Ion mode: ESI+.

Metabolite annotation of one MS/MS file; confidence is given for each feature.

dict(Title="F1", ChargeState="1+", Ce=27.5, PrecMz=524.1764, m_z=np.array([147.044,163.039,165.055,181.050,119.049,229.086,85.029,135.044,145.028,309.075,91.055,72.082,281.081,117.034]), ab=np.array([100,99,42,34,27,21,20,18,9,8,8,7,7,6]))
Ion C24H30NO12+, likely [M+NH4]+ of C24H26O12; structure open. (p = 1.00).
Fragment ions: 281.081: C17H13O4+; 229.086: C14H13O3+; 181.050: C9H9O4+; 165.055: C9H9O3+; 163.039: C9H7O3+; 147.044: C9H7O2+; 145.028: C9H5O2+; 135.044: C8H7O2+; 119.049: C8H7O+; 117.034: C8H5O+; 91.055: C7H7+; 85.029: C4H5O2+

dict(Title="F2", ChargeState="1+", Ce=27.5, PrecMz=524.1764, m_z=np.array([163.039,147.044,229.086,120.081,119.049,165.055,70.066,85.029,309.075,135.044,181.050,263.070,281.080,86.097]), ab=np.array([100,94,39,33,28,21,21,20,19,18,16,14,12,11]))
The ion is C24H30NO12+. (p = 1.00).
Fragment ions: 263.070: C17H11O3+; 229.086: C14H13O3+; 181.050: C9H9O4+; 165.055: C9H9O3+; 163.039: C9H7O3+; 147.044: C9H7O2+; 135.044: C8H7O2+; 119.049: C8H7O+; 85.029: C4H5O2+

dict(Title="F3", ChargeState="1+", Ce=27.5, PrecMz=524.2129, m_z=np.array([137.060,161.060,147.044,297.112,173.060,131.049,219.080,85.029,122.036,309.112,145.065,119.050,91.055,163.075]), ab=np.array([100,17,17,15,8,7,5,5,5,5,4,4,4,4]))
Ion C25H34NO11+, likely [M+NH4]+ of C25H30O11; structure open. (p = 0.96).
Structure candidates for C25H30O11 [M+NH4]+, most likely first: COc1cc(C2Oc3c(OC4OC(CO)C(O)C(O)C4O)cc(C=CCO)cc3C2CO)ccc1O (6%); COc1cc(C2Oc3cc(C=CCO)ccc3OC2CO)ccc1OC1OC(CO)C(O)C(O)C1O (in silico) (4%); other (90%)
Fragment ions: 297.112: C18H17O4+; 173.060: C11H9O2+; 161.060: C10H9O2+; 147.044: C9H7O2+; 145.065: C10H9O+; 137.060: C8H9O2+; 131.049: C9H7O+; 119.050: C8H7O+; 91.055: C7H7+; 85.029: C4H5O2+

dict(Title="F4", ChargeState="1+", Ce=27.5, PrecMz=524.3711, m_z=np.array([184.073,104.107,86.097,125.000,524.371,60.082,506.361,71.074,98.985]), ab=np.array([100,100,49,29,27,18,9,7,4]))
Lipid: LPC 18:0 (C26H54NO7P, [M+H]+).
Fragment ions: 524.371: precursor; 506.361: C26H53NO6P+ (H2O lost); 184.073: C5H15NO4P+; 125.000: C2H6O4P+; 104.107: C5H14NO+; 86.097: C5H12N+; 60.082: C3H10N+

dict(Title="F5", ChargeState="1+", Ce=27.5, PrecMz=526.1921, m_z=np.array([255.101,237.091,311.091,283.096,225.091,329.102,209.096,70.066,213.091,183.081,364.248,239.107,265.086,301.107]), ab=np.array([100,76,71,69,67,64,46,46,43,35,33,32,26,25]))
The ion is C24H32NO12+. (p = 0.99).
Fragment ions: 329.102: C18H17O6+; 301.107: C17H17O5+; 283.096: C17H15O4+; 265.086: C17H13O3+; 255.101: C16H15O3+; 239.107: C16H15O2+; 237.091: C16H13O2+; 225.091: C15H13O2+; 213.091: C14H13O2+; 209.096: C15H13O+; 183.081: C13H11O+
